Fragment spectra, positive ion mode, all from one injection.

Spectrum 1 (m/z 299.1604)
299.160 999 precursor
252.111 188 C12H16N2O4+•
284.137 113 C13H20N2O5+•
225.123 106 C11H17N2O3+
253.118 87 C12H17N2O4+
239.139 80 C12H19N2O3+
224.116 63 C11H16N2O3+•
283.030 18
231.113 16 C13H15N2O2+
267.134 13 C13H19N2O4+
138.091 12 C8H12NO+
281.149 11 C14H21N2O4+
263.139 10 C14H19N2O3+
138.055 8 C7H8NO2+
281.051 8
193.097 6
207.113 5
-> Likely formula C14H22N2O5 ([M+H]+, ion C14H23N2O5+). Confidence 0.97. RT = 1.4 min

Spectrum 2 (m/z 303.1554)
303.155 999 precursor
243.134 59 C11H19N2O4+
285.144 44 C13H21N2O5+
271.129 21 C12H19N2O5+
110.061 18 C6H8NO+
152.071 14 C8H10NO2+
193.097 12 C10H13N2O2+
112.076 10 C6H10NO+
253.118 10 C12H17N2O4+
285.124 9
128.071 8 C6H10NO2+
194.081 8 C10H12NO3+
86.061 8 C4H8NO+
141.102 8 C7H13N2O+
180.102 8 C10H14NO2+
156.065 8 C7H10NO3+
182.081 8 C9H12NO3+
85.029 8 C4H5O2+
285.087 8
124.076 7 C7H10NO+
187.108 7 C8H15N2O3+
168.065 7 C8H10NO3+
68.050 7 C4H6N+
170.081 7 C8H12NO3+
212.091 7 C10H14NO4+
172.097 7 C8H14NO3+
173.101 6
140.071 6 C7H10NO2+
-> Tentative composition C13H23N2O6+. Confidence 0.72. RT = 1.4 min

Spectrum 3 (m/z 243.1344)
243.134 999 precursor
98.061 356 C5H8NO+
197.129 331 C10H17N2O2+
183.113 79 C9H15N2O2+
225.043 39
215.070 35
215.107 33
225.124 33 C11H17N2O3+
211.108 28 C10H15N2O3+
165.103 26 C9H13N2O+
144.066 26 C6H10NO3+
130.086 20 C6H12NO2+
184.097 17 C9H14NO3+
201.091 16
215.118 15
197.097 15
70.066 14 C4H8N+
187.112 14
84.081 14
159.081 13
215.081 13
156.102 12
95.050 12
166.087 12
225.091 11
199.086 11
225.054 11
187.076 11
-> Likely formula C11H18N2O4 ([M+H]+, ion C11H19N2O4+). Likely class: Carboxylic acids and derivatives. Confidence 0.83. RT = 1.6 min

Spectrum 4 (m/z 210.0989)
210.099 999 precursor
195.075 89 C7H9N5O2+•
126.066 13 C5H8N3O+
192.102 13
154.061 13 C6H8N3O2+
150.092 9
154.050 7
178.086 7
150.055 6
182.082 6
136.076 5
192.138 5
-> Likely formula C8H11N5O2 ([M+H]+, ion C8H12N5O2+). Confidence 0.94. RT = 1.6 min.
Possible structures for C8H11N5O2 [M+H]+ (probability): 8% 8-hydroxy-6-imino-1,3,9-trimethylpurin-2-one, Cn1c(=N)c2nc(O)n(C)c2n(C)c1=O | 6% 2-amino-6-methoxy-7,9-dimethylpurin-8-one, COc1nc(N)nc2c1n(C)c(=O)n2C | 4% 8-Aminocaffeine, Cn1c(=O)c2c(nc(N)n2C)n(C)c1=O | 3% Cn1c(=O)c2c(nc(O)n2C)n(C)c1=N (in silico) | 79% not listed

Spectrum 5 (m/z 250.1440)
250.144 999 precursor
232.133 29 C14H18NO2+
176.107 25 C11H14NO+
232.096 19
206.118 17 C12H16NO2+
190.087 16 C11H12NO2+
204.102 15 C12H14NO2+
158.082 13 C7H12NO3+
218.081 9
222.112 9 C12H16NO3+
190.122 8 C12H16NO+
162.091 8 C10H12NO+
232.170 8
204.065 8
176.070 8 C10H10NO2+
229.002 7
204.138 7 C13H18NO+
194.081 7 C10H12NO3+
227.022 6
222.077 6
208.098 6 C11H14NO3+
247.012 6
-> Ion formula C14H20NO3+; adduct and structure open. Confidence 0.99. RT = 1.7 min

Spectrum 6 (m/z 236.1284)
236.128 999 precursor
218.118 41 C13H16NO2+
218.081 24
190.086 21 C11H12NO2+
162.091 17 C10H12NO+
176.071 16 C10H10NO2+
176.107 14 C11H14NO+
218.154 12
204.102 11 C12H14NO2+
204.066 10
213.034 10
194.081 9 C10H12NO3+
190.123 8 C12H16NO+
150.091 8 C9H12NO+
208.097 8 C11H14NO3+
192.102 8 C11H14NO2+
192.066 7 C10H10NO3+
208.134 6 C12H18NO2+
178.087 6 C10H12NO2+
162.055 6 C9H8NO2+
148.076 6 C9H10NO+
174.091 6 C11H12NO+
174.128 5 C12H16N+
-> Ion formula C13H18NO3+; adduct and structure open. Confidence 1.00. RT = 1.7 min

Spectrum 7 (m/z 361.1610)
361.161 999 precursor
269.113 198 C12H17N2O5+
328.126 77 C14H20N2O7+•
296.101 67 C13H16N2O6+•
346.137 60 C14H22N2O8+•
303.334 46
244.106 35 C10H16N2O5+•
268.106 34 C12H16N2O5+•
297.109 29 C13H17N2O6+
331.150 24 C14H23N2O7+
161.129 23 C7H17N2O2+
173.129 21 C8H17N2O2+
343.149 21
293.114 20 C14H17N2O5+
184.084 20
343.128 20
315.119 19 C13H19N2O7+
144.102 18 C7H14NO2+
287.125 18 C12H19N2O6+
129.102 15 C6H13N2O+
201.074 13
343.095 13
272.092 12 C15H14NO4+
301.139 11 C13H21N2O6+
166.086 11 C9H12NO2+
213.090 11
316.125 11
152.071 11 C8H10NO2+
-> Likely formula C15H24N2O8 ([M+H]+, ion C15H25N2O8+). Confidence 0.92. RT = 1.7 min

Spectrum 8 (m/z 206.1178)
206.118 999 precursor
188.107 18 C12H14NO+
178.086 18 C10H12NO2+
188.071 9
160.112 9 C11H14N+
164.071 9 C9H10NO2+
160.076 8 C10H10NO+
146.097 8 C10H12N+
150.092 7 C9H12NO+
146.060 6 C9H8NO+
178.050 5
108.081 5 C7H10N+
-> Ion formula C12H16NO2+; adduct and structure open. Confidence 1.00. RT = 1.7 min

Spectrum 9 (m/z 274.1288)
274.128 999 precursor
228.123 110 C11H18NO4+
200.092 80 C9H14NO4+
238.108 67 C12H16NO4+
152.071 59 C8H10NO2+
182.081 57 C9H12NO3+
256.119 51 C12H18NO5+
200.128 41 C10H18NO3+
174.113 34 C8H16NO3+
242.102 32 C11H16NO5+
224.092 31 C11H14NO4+
228.086 30 C10H14NO5+
161.129 26
256.133 24
144.102 23 C7H14NO2+
228.102 22
140.071 22 C7H10NO2+
196.097 21 C10H14NO3+
210.077 20 C10H12NO4+
259.106 20 C11H17NO6+•
214.108 20 C10H16NO4+
128.071 19 C6H10NO2+
256.098 18
256.156 18
154.086 16 C8H12NO2+
246.112 16
192.102 16 C11H14NO2+
230.081 15
-> Ion formula C12H20NO6+; adduct and structure open. Confidence 1.00. RT = 1.7 min

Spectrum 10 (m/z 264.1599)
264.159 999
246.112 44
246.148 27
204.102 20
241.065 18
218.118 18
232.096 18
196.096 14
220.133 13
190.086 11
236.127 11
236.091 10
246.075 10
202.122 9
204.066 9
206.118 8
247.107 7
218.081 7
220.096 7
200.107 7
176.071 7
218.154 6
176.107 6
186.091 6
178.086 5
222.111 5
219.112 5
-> Not annotated. RT = 1.8 min

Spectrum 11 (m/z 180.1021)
180.102 999 precursor
148.076 73 C9H10NO+
174.985 22
152.071 19 C8H10NO2+
162.092 13 C10H12NO+
120.081 13 C8H10N+
121.065 10 C8H9O+
138.092 10 C8H12NO+
60.082 10 C3H10N+
134.060 9 C8H8NO+
152.107 9 C9H14NO+
88.040 7 C3H6NO2+
162.055 7
122.060 6 C7H8NO+
162.128 6
110.060 6 C6H8NO+
134.096 6 C9H12N+
136.076 5 C8H10NO+
121.089 5
-> Likely formula C10H13NO2 ([M+H]+, ion C10H14NO2+). Confidence 0.83. RT = 1.8 min

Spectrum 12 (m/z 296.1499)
296.149 999 precursor
88.040 81 C3H6NO2+
236.128 74 C13H18NO3+
238.108 70 C12H16NO4+
178.086 36 C10H12NO2+
194.118 25 C11H16NO2+
254.139 25 C13H20NO4+
278.137 24
218.117 20 C13H16NO2+
278.175 20
151.075 19 C9H11O2+
191.106 18 C12H15O2+
278.102 15
149.096 14 C10H13O+
176.107 12 C11H14NO+
220.096 11
220.280 10
222.112 10 C12H16NO3+
250.107 10
126.055 9 C6H8NO2+
204.102 9 C12H14NO2+
192.102 9 C11H14NO2+
250.144 9 C14H20NO3+
236.091 8
124.076 8 C7H10NO+
186.076 8 C8H12NO4+
200.107 8 C13H14NO+
136.062 8
-> Ion formula C15H22NO5+; adduct and structure open. Confidence 0.98. RT = 1.9 min

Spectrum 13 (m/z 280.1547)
280.154 999 precursor
191.130 25 C12H17NO+•
182.118 24 C10H16NO2+
202.123 22 C13H16NO+
262.143 20 C15H20NO3+
190.123 18 C12H16NO+
262.107 17
206.117 16 C12H16NO2+
220.133 15 C13H18NO2+
220.096 14
248.127 13
234.112 12
248.091 12
206.081 11 C11H12NO3+
262.179 9
202.086 9
234.148 9
206.128 8
178.086 8 C10H12NO2+
192.102 7 C11H14NO2+
148.076 7 C9H10NO+
220.060 7
248.114 7
136.062 7 C4H10NO4+
234.076 6
252.122 6
136.075 6 C8H10NO+
218.117 6 C13H16NO2+
-> Ion formula C15H22NO4+; adduct and structure open. Confidence 1.00. RT = 1.9 min

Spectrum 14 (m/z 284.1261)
284.126 999 precursor
121.005 58
73.029 41 C3H5O2+
193.026 31
226.144 31
93.011 30
147.021 23
153.032 16 C9H6NaO+
266.175 13
137.037 11
266.139 9
61.029 9 C2H5O2+
266.124 9
224.128 8 C12H18NO3+
224.091 8
266.102 8
238.144 7
219.994 7
206.118 7 C12H16NO2+
104.107 7 C5H14NO+
238.107 7
269.978 7
192.065 6 C10H10NO3+
60.081 6 C3H10N+
210.112 5 C11H16NO3+
-> Ion formula C15H19NNaO3+; adduct and structure open. Another ion of the same compound would help confirm this. Confidence 0.91. RT = 2.0 min

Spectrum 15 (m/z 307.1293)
307.129 999 precursor
289.118 309 C15H17N2O4+
261.124 67 C14H17N2O3+
289.154 49
247.107 30
303.334 25
275.103 21 C14H15N2O4+
229.097 20 C13H13N2O2+
245.128 19 C14H17N2O2+
290.102 18 C15H16NO5+
220.853 17
263.139 16 C14H19N2O3+
262.107 15 C14H16NO4+
261.087 14 C13H13N2O4+
130.086 14 C6H12NO2+
131.090 13
246.112 12
262.144 12
190.086 11
124.076 10
204.101 10
279.134 10
290.138 10
219.113 10
243.113 10
275.146 10
174.091 9
216.102 9
-> Ion formula C15H19N2O5+; adduct and structure open. Confidence 1.00. RT = 2.0 min

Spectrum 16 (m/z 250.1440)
250.144 999 precursor
232.133 35 C14H18NO2+
176.107 29 C11H14NO+
232.097 18
218.081 17
190.087 15 C11H12NO2+
206.118 13 C12H16NO2+
204.102 12 C12H14NO2+
229.001 11
227.022 11
222.113 10 C12H16NO3+
218.117 10 C13H16NO2+
190.123 10 C12H16NO+
204.138 7 C13H18NO+
162.091 7 C10H12NO+
176.071 6 C10H10NO2+
218.092 5
208.097 5 C11H14NO3+
247.011 5
178.086 5 C10H12NO2+
-> Ion formula C14H20NO3+; adduct and structure open. Confidence 0.99. RT = 2.0 min

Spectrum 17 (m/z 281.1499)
281.150 999 precursor
263.139 180 C14H19N2O3+
245.129 162 C14H17N2O2+
249.087 23
263.104 19
221.128 10 C12H17N2O2+
221.092 10 C11H13N2O3+
266.999 9
235.109 8 C12H15N2O3+
249.124 7 C13H17N2O3+
193.098 7
264.087 5
207.113 5
-> Ion formula C14H21N2O4+; adduct and structure open. Confidence 0.99. RT = 2.1 min.
Possible structures for C14H20N2O4 [M+H]+ (probability): 16% NCCCC(NC(Cc1ccccc1)C(=O)O)C(=O)O | 9% 2,5-bis(propylamino)terephthalic acid, CCCNc1cc(C(=O)O)c(NCCC)cc1C(=O)O | 75% not listed

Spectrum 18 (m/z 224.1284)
224.128 999 precursor
165.055 97 C9H9O3+
206.118 51 C12H16NO2+
93.071 37 C7H9+
121.065 36 C8H9O+
192.066 26
164.071 24 C9H10NO2+
192.102 23 C11H14NO2+
206.154 23
210.076 22
150.056 20 C8H8NO2+
110.097 18 C7H12N+
164.107 18 C10H14NO+
180.102 16 C10H14NO2+
146.097 15 C10H12N+
206.082 15
150.092 13 C9H12NO+
196.097 13 C10H14NO3+
178.086 13 C10H12NO2+
58.066 12 C3H8N+
178.123 11 C11H16NO+
136.076 10 C8H10NO+
79.055 10 C6H7+
121.089 10
60.081 9 C3H10N+
222.273 9
178.160 8
166.087 7 C9H12NO2+
-> Ion formula C12H18NO3+; adduct and structure open. Confidence 0.99. RT = 2.1 min

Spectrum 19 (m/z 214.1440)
214.144 999 precursor
140.107 179 C8H14NO+
196.133 155 C11H18NO2+
122.097 143 C8H12N+
164.107 48 C10H14NO+
182.118 40 C10H16NO2+
154.086 37 C8H12NO2+
119.086 37 C9H11+
196.097 36
105.070 32 C8H9+
182.081 27
186.091 24
154.050 21
136.076 19 C8H10NO+
147.081 17 C10H11O+
128.071 16 C6H10NO2+
142.086 16 C7H12NO2+
168.103 15 C9H14NO2+
140.071 14 C7H10NO2+
126.055 14 C6H8NO2+
164.071 14
170.081 13 C8H12NO3+
186.056 13
136.112 13 C9H14N+
168.066 13
154.123 13 C9H16NO+
94.066 12 C6H8N+
178.123 12 C11H16NO+
-> Ion formula C11H20NO3+; adduct and structure open. Confidence 0.99. RT = 2.1 min

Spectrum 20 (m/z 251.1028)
251.102 999 precursor
146.060 185 C9H8NO+
233.092 111 C12H13N2O3+
233.127 74
191.081 53 C10H11N2O2+
219.076 51 C11H11N2O3+
219.112 45
88.040 30 C3H6NO2+
223.108 29 C11H15N2O3+
191.118 27
207.113 25 C11H15N2O2+
223.074 21
206.981 20
177.110 19
177.066 17 C9H9N2O2+
205.133 17
205.086 17
234.077 16 C12H12NO4+
205.096 15
234.112 15
189.102 15 C11H13N2O+
206.117 15
192.102 14 C11H14NO2+
189.139 14
190.086 14 C11H12NO2+
177.054 14 C10H9O3+
215.117 14
201.102 13
-> Ion formula C12H15N2O4+; adduct and structure open. Confidence 0.98. RT = 2.2 min

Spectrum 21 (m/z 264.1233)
264.123 999 precursor
246.112 179 C14H16NO3+
218.118 50 C13H16NO2+
232.096 20 C13H14NO3+
204.102 19 C12H14NO2+
228.102 18 C14H14NO2+
246.148 16
220.133 15 C13H18NO2+
218.081 13 C12H12NO3+
246.076 12
190.086 11 C11H12NO2+
204.065 8 C11H10NO3+
190.122 7 C12H16NO+
236.128 7 C13H18NO3+
176.070 7
236.091 7
176.107 7
203.094 6
246.134 6
136.062 6
220.097 6
241.065 6
196.097 5
200.107 5
250.071 5
232.060 5
-> Likely formula C14H17NO4 ([M+H]+, ion C14H18NO4+). Confidence 0.85. RT = 2.2 min

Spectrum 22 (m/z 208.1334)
208.133 999 precursor
131.049 63 C9H7O+
184.969 31
149.060 26 C9H9O2+
190.086 24
176.071 23
190.123 20 C12H16NO+
148.076 19 C9H10NO+
162.091 17 C10H12NO+
60.082 16 C3H10N+
180.102 15 C10H14NO2+
103.055 13 C8H7+
107.050 13 C7H7O+
180.066 11
166.086 8 C9H12NO2+
134.097 8 C9H12N+
150.092 7 C9H12NO+
148.112 7 C10H14N+
162.128 6 C11H16N+
136.076 6 C8H10NO+
124.076 6 C7H10NO+
194.082 6
120.081 5 C8H10N+
152.071 5 C8H10NO2+
164.107 5 C10H14NO+
-> Ion formula C12H18NO2+; adduct and structure open. Confidence 1.00. RT = 2.2 min

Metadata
Listed for the study as a whole: Synechococcus, environmental samples
Instrument: Orbitrap QExactive HF
Preparation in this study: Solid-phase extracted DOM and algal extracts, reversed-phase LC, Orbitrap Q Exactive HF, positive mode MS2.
Material: mixture of algal extract and marine DOM
Dataset: DOM Interlab-LCMS 2021 - lab15
